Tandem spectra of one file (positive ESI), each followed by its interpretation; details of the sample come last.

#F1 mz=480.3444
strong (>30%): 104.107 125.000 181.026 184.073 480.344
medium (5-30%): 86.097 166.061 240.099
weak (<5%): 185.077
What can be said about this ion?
Composition C24H51NO6P+; not identified further. Likely class: Glycerophospholipids. It comes off at 6.8 min.
Fragment ions: 480.344 = C24H51NO6P+ precursor | 240.099 = C8H19NO5P+ | 184.073 = C5H15NO4P+ | 181.026 = C5H10O5P+ | 125.000 = C2H6O4P+ | 104.107 = C5H14NO+ | 86.097 = C5H12N+

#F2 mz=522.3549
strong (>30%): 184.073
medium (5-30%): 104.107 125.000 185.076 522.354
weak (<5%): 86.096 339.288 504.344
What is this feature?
Fragments are those of a lysophosphatidylcholine. Mass fits LPC 18:1, C26H52NO7P, as [M+H]+. Double-bond position and branching are not determined. It comes off at 6.8 min.
Fragment ions: 522.354 = C26H53NO7P+ precursor | 504.344 = C26H51NO6P+ (H2O lost) | 184.073 = C5H15NO4P+ | 125.000 = C2H6O4P+ | 104.107 = C5H14NO+ | 86.096 = C5H12N+

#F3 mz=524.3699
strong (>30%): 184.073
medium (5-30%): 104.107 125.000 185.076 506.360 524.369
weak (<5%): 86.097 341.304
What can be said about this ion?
Level 3: LPC 18:0 | C26H54NO7P | [M+H]+. It comes off at 7.3 min.
Fragment ions: 524.369 = C26H55NO7P+ precursor | 506.360 = C26H53NO6P+ (H2O lost) | 341.304 = C21H41O3+ | 184.073 = C5H15NO4P+ | 125.000 = C2H6O4P+ | 104.107 = C5H14NO+ | 86.097 = C5H12N+

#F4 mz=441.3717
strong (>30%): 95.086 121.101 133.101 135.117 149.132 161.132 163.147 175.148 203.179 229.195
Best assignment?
Neutral formula C30H48O2 ([M+H]+); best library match Soyaspongenol C, SMILES CC1(C)C=CC2(C)CCC3(C)C(=CCC4C5(C)CCC(O)C(C)(CO)C5CCC43C)C2C1. A positional isomer or stereoisomer could give the same spectrum. Compound class: Prenol lipids. It comes off at 7.4 min.
Fragment ions: 229.195 = C17H25+ | 203.179 = C15H23+ | 175.148 = C13H19+ | 163.147 = C12H19+ | 161.132 = C12H17+ | 149.132 = C11H17+ | 135.117 = C10H15+ | 133.101 = C10H13+ | 121.101 = C9H13+ | 95.086 = C7H11+

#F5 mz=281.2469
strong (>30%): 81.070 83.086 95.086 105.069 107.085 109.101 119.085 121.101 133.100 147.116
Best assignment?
Composition C18H33O2+; not identified further. Likely class: Fatty Acyls. It comes off at 8.0 min.
Fragment ions: 147.116 = C11H15+ | 133.100 = C10H13+ | 121.101 = C9H13+ | 119.085 = C9H11+ | 109.101 = C8H13+ | 107.085 = C8H11+ | 105.069 = C8H9+ | 95.086 = C7H11+ | 83.086 = C6H11+ | 81.070 = C6H9+

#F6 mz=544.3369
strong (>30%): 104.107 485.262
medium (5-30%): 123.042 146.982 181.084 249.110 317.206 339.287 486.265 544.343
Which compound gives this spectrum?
Ion C26H52NNaO7P+, likely [M+Na]+ of C26H52NO7P; structure open. Likely class: Glycerophospholipids. It comes off at 6.8 min.
Fragment ions: 544.343 = C26H52NNaO7P+ precursor | 485.262 = C23H43NaO7P+ (C3H9N lost) | 339.287 = C19H40NaO3+ | 181.084 = C8H14NaO3+ | 146.982 = C2H5NaO4P+ | 104.107 = C5H14NO+

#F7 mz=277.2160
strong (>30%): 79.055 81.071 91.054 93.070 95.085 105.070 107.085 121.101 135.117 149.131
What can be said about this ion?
Composition C18H29O2+; not identified further. It comes off at 6.7 min.
Fragment ions: 149.131 = C11H17+ | 135.117 = C10H15+ | 121.101 = C9H13+ | 107.085 = C8H11+ | 105.070 = C8H9+ | 95.085 = C7H11+ | 93.070 = C7H9+ | 91.054 = C7H7+ | 81.071 = C6H9+ | 79.055 = C6H7+

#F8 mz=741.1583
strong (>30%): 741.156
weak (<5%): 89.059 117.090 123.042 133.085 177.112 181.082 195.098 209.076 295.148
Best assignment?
Not annotated. It comes off at 10.3 min.

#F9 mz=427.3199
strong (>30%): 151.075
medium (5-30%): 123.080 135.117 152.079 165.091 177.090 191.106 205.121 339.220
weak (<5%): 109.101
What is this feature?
Level 3: related to the [M+H]+ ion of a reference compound, CC(C)=CCCC(C)=CCCC(C)=CCC=C(C)CCc1cc(O)cc(O)c1O, with +C2H4 (+28.0313 Da). Ion C28H43O3+, neutral C28H42O3. Treat the relationship as a lead only. It comes off at 7.2 min.
Fragment ions: 205.121 = C13H17O2+ | 191.106 = C12H15O2+ | 165.091 = C10H13O2+ | 151.075 = C9H11O2+ | 135.117 = C10H15+ | 109.101 = C8H13+

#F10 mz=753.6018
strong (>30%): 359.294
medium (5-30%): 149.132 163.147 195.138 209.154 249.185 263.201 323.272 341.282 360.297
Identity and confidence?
Composition C48H81O6+; not identified further. Likely class: Steroids and steroid derivatives. It comes off at 7.0 min.
Fragment ions: 359.294 = C24H39O2+ | 323.272 = C24H35+ | 263.201 = C17H27O2+ | 249.185 = C16H25O2+ | 209.154 = C13H21O2+ | 195.138 = C12H19O2+ | 163.147 = C12H19+ | 149.132 = C11H17+

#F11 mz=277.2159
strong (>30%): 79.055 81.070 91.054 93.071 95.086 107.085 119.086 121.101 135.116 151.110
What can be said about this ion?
Composition C18H29O2+; not identified further. It comes off at 6.7 min.
Fragment ions: 135.116 = C10H15+ | 121.101 = C9H13+ | 119.086 = C9H11+ | 107.085 = C8H11+ | 95.086 = C7H11+ | 93.071 = C7H9+ | 91.054 = C7H7+ | 81.070 = C6H9+ | 79.055 = C6H7+

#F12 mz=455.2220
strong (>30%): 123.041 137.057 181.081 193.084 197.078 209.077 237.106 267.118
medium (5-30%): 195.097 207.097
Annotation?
No confident match or formula. It comes off at 11.4 min.

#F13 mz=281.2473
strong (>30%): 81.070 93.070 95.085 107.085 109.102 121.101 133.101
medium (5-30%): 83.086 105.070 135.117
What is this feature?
Composition C18H33O2+; not identified further. Likely class: Fatty Acyls. It comes off at 6.7 min.
Fragment ions: 135.117 = C10H15+ | 133.101 = C10H13+ | 121.101 = C9H13+ | 109.102 = C8H13+ | 107.085 = C8H11+ | 105.070 = C8H9+ | 95.085 = C7H11+ | 93.070 = C7H9+ | 83.086 = C6H11+ | 81.070 = C6H9+

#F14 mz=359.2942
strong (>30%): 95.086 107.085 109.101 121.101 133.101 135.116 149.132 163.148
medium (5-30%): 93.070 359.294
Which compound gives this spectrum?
Composition C24H39O2+; not identified further. Likely class: Steroids and steroid derivatives. It comes off at 7.0 min.
Fragment ions: 359.294 = C24H39O2+ precursor | 163.148 = C12H19+ | 149.132 = C11H17+ | 135.116 = C10H15+ | 133.101 = C10H13+ | 121.101 = C9H13+ | 109.101 = C8H13+ | 107.085 = C8H11+ | 95.086 = C7H11+ | 93.070 = C7H9+

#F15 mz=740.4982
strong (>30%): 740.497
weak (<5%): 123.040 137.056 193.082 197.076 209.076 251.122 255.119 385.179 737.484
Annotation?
No annotation. It comes off at 11.2 min.

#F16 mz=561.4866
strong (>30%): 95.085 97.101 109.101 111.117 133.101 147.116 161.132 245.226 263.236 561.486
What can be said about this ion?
Composition C36H65O4+; not identified further. Likely class: Fatty Acyls. It comes off at 8.0 min.
Fragment ions: 561.486 = C36H65O4+ precursor | 263.236 = C18H31O+ | 245.226 = C18H29+ | 161.132 = C12H17+ | 147.116 = C11H15+ | 133.101 = C10H13+ | 111.117 = C8H15+ | 109.101 = C8H13+ | 97.101 = C7H13+ | 95.085 = C7H11+

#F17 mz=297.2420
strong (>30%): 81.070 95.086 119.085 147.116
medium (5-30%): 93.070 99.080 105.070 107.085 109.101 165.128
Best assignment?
Composition C18H33O3+; not identified further. It comes off at 7.0 min.
Fragment ions: 165.128 = C11H17O+ | 147.116 = C11H15+ | 119.085 = C9H11+ | 109.101 = C8H13+ | 107.085 = C8H11+ | 105.070 = C8H9+ | 99.080 = C6H11O+ | 95.086 = C7H11+ | 93.070 = C7H9+ | 81.070 = C6H9+

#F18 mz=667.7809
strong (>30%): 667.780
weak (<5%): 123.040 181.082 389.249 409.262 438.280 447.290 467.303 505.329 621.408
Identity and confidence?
Not annotated. It comes off at 10.5 min.

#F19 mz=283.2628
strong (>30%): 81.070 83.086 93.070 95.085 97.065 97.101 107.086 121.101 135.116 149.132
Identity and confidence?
Ion C18H35O2+, likely [M+H]+ of C18H34O2; structure open. Likely class: Fatty Acyls. It comes off at 7.1 min.
Fragment ions: 149.132 = C11H17+ | 135.116 = C10H15+ | 121.101 = C9H13+ | 107.086 = C8H11+ | 97.101 = C7H13+ | 97.065 = C6H9O+ | 95.085 = C7H11+ | 93.070 = C7H9+ | 83.086 = C6H11+ | 81.070 = C6H9+

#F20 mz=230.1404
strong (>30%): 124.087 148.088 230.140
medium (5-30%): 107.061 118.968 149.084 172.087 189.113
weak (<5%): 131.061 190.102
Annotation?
Composition C12H16N5+; not identified further. Likely class: Diazines. It comes off at 12.2 min.
Fragment ions: 230.140 = C12H16N5+ precursor | 189.113 = C10H13N4+ (C2H3N lost) | 172.087 = C10H10N3+ (C2H6N2 lost) | 148.088 = C8H10N3+ (C4H6N2 lost) | 131.061 = C8H7N2+ (C4H9N3 lost) | 124.087 = C6H10N3+ | 107.061 = C6H7N2+

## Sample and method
Species: Mus musculus
MS platform: maXis
Study design: Fecal metabolomics of mice to study how APE1 protects the digestive tract from DNA damage initiated by bacterial infection. Mouse groups (wild type, heterozygous, and other genotypes) were sampled at several weeks.
Preparation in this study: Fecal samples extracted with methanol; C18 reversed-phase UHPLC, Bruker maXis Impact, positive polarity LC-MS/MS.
Extract: methanol
Method: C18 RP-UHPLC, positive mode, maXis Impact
Material: feces
Project: SEED Mouse Fecal
Tags: mouse, fecal, SEED
